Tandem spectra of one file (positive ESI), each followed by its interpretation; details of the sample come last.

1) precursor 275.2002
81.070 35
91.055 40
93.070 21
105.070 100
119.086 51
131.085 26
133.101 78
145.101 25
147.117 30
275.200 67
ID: Composition C18H27O2+; not identified further. Class: Fatty Acyls. (p = 1.00). RT 6.0 min.
Fragment ions: 81.070 = C6H9+ loss of C12H18O2; 91.055 = C7H7+ loss of C11H20O2; 93.070 = C7H9+ loss of C11H18O2; 105.070 = C8H9+ loss of C10H18O2; 119.086 = C9H11+ loss of C9H16O2; 131.085 = C10H11+ loss of C8H16O2; 133.101 = C10H13+ loss of C8H14O2; 145.101 = C11H13+ loss of C7H14O2; 147.117 = C11H15+ loss of C7H12O2; 275.200 = C18H27O2+ (precursor)

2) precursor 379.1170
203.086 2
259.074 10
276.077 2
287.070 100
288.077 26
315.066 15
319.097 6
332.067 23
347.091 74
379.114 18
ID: Composition C22H19O6+; not identified further. This ion alone may not settle the call. (p = 0.94). RT 6.0 min.
Fragment ions: 287.070 = C19H11O3+ loss of C3H8O3; 315.066 = C20H11O4+ loss of C2H8O2; 319.097 = C20H15O4+ loss of C2H4O2; 332.067 = C20H12O5+•; 347.091 = C21H15O5+ loss of CH4O

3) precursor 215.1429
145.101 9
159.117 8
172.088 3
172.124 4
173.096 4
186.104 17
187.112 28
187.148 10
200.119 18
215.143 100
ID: Composition C15H19O+; not identified further. (p = 1.00). RT 6.1 min.
Fragment ions: 145.101 = C11H13+ loss of C4H6O; 159.117 = C12H15+ loss of C3H4O; 172.088 = C12H12O+•; 172.124 = C13H16+•; 173.096 = C12H13O+ loss of C3H6; 186.104 = C13H14O+•; 187.112 = C13H15O+ loss of C2H4; 187.148 = C14H19+ loss of CO; 200.119 = C14H16O+•; 215.143 = C15H19O+ (precursor)

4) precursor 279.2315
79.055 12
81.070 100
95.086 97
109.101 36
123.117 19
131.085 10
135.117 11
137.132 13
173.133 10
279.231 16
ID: Lipid FA 18:3 (C18H30O2, [M+H]+), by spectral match. Class: fatty acid. RT 6.1 min.
Fragment ions: 79.055 = C6H7+; 81.070 = C6H9+ loss of C12H22O2; 95.086 = C7H11+ loss of C11H20O2; 109.101 = C8H13+ loss of C10H18O2; 123.117 = C9H15+ loss of C9H16O2; 131.085 = C10H11+ loss of C8H20O2; 135.117 = C10H15+ loss of C8H16O2; 137.132 = C10H17+ loss of C8H14O2; 279.231 = C18H31O2+ (precursor)

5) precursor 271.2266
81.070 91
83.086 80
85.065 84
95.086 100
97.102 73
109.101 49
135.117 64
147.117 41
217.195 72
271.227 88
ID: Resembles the [M+H]+ spectrum of 12-Hydroxy lauric acid (O=C(O)CCCCCCCCCCCO, m/z 217.1798); the precursor differs by +C4H6. Ion C16H31O3+, neutral C16H30O3. The formula is firmer than the structure. RT 6.2 min.
Fragment ions: 81.070 = C6H9+ loss of C10H22O3; 83.086 = C6H11+ loss of C10H20O3; 85.065 = C5H9O+ loss of C11H22O2; 95.086 = C7H11+ loss of C9H20O3; 97.102 = C7H13+ loss of C9H18O3; 109.101 = C8H13+ loss of C8H18O3; 135.117 = C10H15+ loss of C6H16O3; 147.117 = C11H15+ loss of C5H16O3; 217.195 = C16H25+ loss of 3 H2O; 271.227 = C16H31O3+ (precursor)

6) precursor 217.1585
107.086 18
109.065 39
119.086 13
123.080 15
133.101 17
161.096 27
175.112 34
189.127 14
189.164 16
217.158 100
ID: Composition C15H21O+; not identified further. (p = 1.00). RT 6.4 min.
Fragment ions: 107.086 = C8H11+ loss of C7H10O; 109.065 = C7H9O+ loss of C8H12; 119.086 = C9H11+ loss of C6H10O; 123.080 = C8H11O+ loss of C7H10; 133.101 = C10H13+ loss of C5H8O; 161.096 = C11H13O+ loss of C4H8; 175.112 = C12H15O+ loss of C3H6; 189.127 = C13H17O+ loss of C2H4; 189.164 = C14H21+ loss of CO; 217.158 = C15H21O+ (precursor)

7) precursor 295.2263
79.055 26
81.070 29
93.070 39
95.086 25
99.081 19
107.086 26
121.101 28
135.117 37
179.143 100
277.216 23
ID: Ion C18H31O3+, likely [M+H]+ of C18H30O3; structure open. (p = 0.93). RT 6.4 min.
Fragment ions: 79.055 = C6H7+; 81.070 = C6H9+; 93.070 = C7H9+; 95.086 = C7H11+; 99.081 = C6H11O+ loss of C12H20O2; 107.086 = C8H11+ loss of C10H20O3; 121.101 = C9H13+ loss of C9H18O3; 135.117 = C10H15+ loss of C8H16O3; 179.143 = C12H19O+ loss of C6H12O2; 277.216 = C18H29O2+ loss of H2O

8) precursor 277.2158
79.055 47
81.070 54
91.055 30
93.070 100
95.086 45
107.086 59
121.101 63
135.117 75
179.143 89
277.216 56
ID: Composition C18H29O2+; not identified further. (p = 1.00). RT 6.4 min.
Fragment ions: 79.055 = C6H7+ loss of C12H22O2; 81.070 = C6H9+ loss of C12H20O2; 91.055 = C7H7+ loss of C11H22O2; 93.070 = C7H9+ loss of C11H20O2; 95.086 = C7H11+ loss of C11H18O2; 107.086 = C8H11+ loss of C10H18O2; 121.101 = C9H13+ loss of C9H16O2; 135.117 = C10H15+ loss of C8H14O2; 179.143 = C12H19O+ loss of C6H10O; 277.216 = C18H29O2+ (precursor)

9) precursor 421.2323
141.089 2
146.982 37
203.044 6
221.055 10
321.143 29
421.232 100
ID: Ion C18H39NaO7P+, likely [M+Na]+ of C18H39O7P; structure open. Class: Organic phosphoric acids and derivatives. (p = 1.00). RT 6.4 min.
Chance of each structure for C18H39O7P [M+Na]+: Tri(butoxyethyl)phosphate, CCCCOCCOP(=O)(OCCOCCCC)OCCOCCCC 0.17; not listed 0.83
Fragment ions: 141.089 = C6H14NaO2+; 146.982 = C2H5NaO4P+; 203.044 = C6H13NaO4P+; 221.055 = C6H15NaO5P+; 321.143 = C12H27NaO6P+ loss of C6H12O; 421.232 = C18H39NaO7P+ (precursor)

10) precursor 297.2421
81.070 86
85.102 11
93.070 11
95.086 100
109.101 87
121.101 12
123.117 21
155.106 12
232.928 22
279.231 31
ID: Composition C18H33O3+; not identified further. (p = 1.00). RT 6.8 min.
Fragment ions: 81.070 = C6H9+; 85.102 = C6H13+; 93.070 = C7H9+; 95.086 = C7H11+; 109.101 = C8H13+ loss of C10H20O3; 121.101 = C9H13+ loss of C9H20O3; 123.117 = C9H15+ loss of C9H18O3; 155.106 = C9H15O2+ loss of C9H18O; 279.231 = C18H31O2+ loss of H2O

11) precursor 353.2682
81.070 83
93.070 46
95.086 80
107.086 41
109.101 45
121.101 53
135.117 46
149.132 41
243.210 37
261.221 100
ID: Lipid MG 18:3 (C21H36O4, [M+H]+); chains and positions are not fixed. (p = 0.93). RT 6.9 min.
Fragment ions: 81.070 = C6H9+; 93.070 = C7H9+; 95.086 = C7H11+; 107.086 = C8H11+; 109.101 = C8H13+; 121.101 = C9H13+; 135.117 = C10H15+; 149.132 = C11H17+; 243.210 = C18H27+ loss of C3H10O4; 261.221 = C18H29O+ loss of C3H8O3

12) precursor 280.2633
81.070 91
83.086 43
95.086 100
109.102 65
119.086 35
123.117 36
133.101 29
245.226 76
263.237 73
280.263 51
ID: Composition C18H34NO+; not identified further. Class: Fatty Acyls. (p = 0.99). RT 7.5 min.
Fragment ions: 81.070 = C6H9+ loss of C12H25NO; 83.086 = C6H11+ loss of C12H23NO; 95.086 = C7H11+ loss of C11H23NO; 109.102 = C8H13+ loss of C10H21NO; 119.086 = C9H11+ loss of C9H23NO; 123.117 = C9H15+ loss of C9H19NO; 133.101 = C10H13+ loss of C8H21NO; 245.226 = C18H29+ loss of H2O + NH3; 263.237 = C18H31O+ loss of NH3; 280.263 = C18H34NO+ (precursor)

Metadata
Source: Stachytarpheta cayennensis
Instrument: Q Exactive
Preparation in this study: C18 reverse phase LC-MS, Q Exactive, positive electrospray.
Extract: methanol-water (4:1)
Method: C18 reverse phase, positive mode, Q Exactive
Material: plant
Latitude and longitude as deposited: 21.59 N, 157.96 W
Dataset: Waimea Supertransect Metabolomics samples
